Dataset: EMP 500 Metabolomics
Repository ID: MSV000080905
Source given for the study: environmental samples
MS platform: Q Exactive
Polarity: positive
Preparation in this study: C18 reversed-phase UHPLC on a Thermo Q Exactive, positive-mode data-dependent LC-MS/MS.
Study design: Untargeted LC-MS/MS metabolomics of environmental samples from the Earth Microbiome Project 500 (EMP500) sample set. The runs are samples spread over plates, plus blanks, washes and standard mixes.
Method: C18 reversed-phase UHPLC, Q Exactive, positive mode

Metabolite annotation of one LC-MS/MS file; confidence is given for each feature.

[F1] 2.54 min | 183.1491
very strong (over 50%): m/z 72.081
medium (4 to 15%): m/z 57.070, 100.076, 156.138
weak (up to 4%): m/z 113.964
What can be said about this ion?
Fragment formulas: 156.138 C9H18NO+, 100.076 C5H10NO+, 72.081 C4H10N+, 57.070 C4H9+. Ion formula C10H19N2O+; adduct and structure open.

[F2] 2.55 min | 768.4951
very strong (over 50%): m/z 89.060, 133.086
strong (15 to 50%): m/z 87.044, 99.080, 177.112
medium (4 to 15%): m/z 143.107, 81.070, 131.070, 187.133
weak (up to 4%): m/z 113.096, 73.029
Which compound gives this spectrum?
Ion C34H74NO17+, likely [M+NH4]+ of C34H70O17; structure open. Class: Organooxygen compounds.
Chance of each structure for C34H70O17 [M+NH4]+: 0.07 CCC(CO)(COCCOCCOCCOCCOCCOCCOCCO)COCCOCCOCCOCCOCCOCCOCCO (in silico); 0.04 CCC(COCCOCCOCCOCCO)(COCCOCCOCCOCCOCCO)COCCOCCOCCOCCOCCO (in silico); 0.89 not listed

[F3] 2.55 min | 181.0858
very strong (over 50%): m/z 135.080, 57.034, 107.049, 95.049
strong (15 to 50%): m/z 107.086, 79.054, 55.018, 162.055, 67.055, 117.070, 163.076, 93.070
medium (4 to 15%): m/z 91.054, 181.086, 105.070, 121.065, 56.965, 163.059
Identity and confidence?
Peaks explained: 135.080 C9H11O+, 107.049 C7H7O+, 57.034 C3H5O+. Ion formula C10H13O3+; adduct and structure open.

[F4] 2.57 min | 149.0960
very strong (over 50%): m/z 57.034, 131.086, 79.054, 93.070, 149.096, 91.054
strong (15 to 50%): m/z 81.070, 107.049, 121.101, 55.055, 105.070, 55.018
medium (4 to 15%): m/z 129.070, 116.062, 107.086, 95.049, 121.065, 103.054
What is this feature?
Peaks explained: 131.086 C10H11+, 79.054 C6H7+, 57.034 C3H5O+. Ion formula C10H13O+; adduct and structure open.

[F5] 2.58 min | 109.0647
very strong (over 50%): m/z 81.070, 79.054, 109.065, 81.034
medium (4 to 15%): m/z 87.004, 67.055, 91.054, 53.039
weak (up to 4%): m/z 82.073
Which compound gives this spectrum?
Peaks explained: 91.054 C7H7+, 81.070 C6H9+, 81.034 C5H5O+, 79.054 C6H7+, 67.055 C5H7+, 53.039 C4H5+. Ion formula C7H9O+; adduct and structure open.

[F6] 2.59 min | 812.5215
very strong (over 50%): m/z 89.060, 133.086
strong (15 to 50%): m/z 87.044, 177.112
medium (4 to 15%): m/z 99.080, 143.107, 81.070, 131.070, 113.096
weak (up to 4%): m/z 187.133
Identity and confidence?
Ion C36H78NO18+, likely [M+NH4]+ of C36H74O18; structure open. Class: Organooxygen compounds.
Chance of each structure for C36H74O18 [M+NH4]+: 0.30 CCC(COCCOCCOCCOCCOCCO)(COCCOCCOCCOCCOCCO)COCCOCCOCCOCCOCCO; 0.05 CCC(COCCOCCOCCOCCO)(COCCOCCOCCOCCO)COCCOCCOCCOCCOCCOCCOCCO (in silico); 0.04 CCC(CO)(COCCOCCOCCOCCOCCOCCOCCO)COCCOCCOCCOCCOCCOCCOCCOCCO (in silico); 0.61 not listed

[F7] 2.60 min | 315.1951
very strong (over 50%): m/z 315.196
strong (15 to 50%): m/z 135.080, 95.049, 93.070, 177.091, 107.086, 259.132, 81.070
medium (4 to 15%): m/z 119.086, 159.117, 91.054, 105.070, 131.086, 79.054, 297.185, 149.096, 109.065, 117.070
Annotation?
Ion formula C20H27O3+; adduct and structure open.

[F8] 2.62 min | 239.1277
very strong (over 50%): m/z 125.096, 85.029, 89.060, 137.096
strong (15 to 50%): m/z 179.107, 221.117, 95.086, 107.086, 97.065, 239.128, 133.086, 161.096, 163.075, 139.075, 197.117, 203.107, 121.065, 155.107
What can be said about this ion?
Peaks explained: 137.096 C9H13O+, 125.096 C8H13O+, 89.060 C4H9O2+, 85.029 C4H5O2+. Ion C13H19O4+, likely [M+H]+ of C13H18O4; structure open.
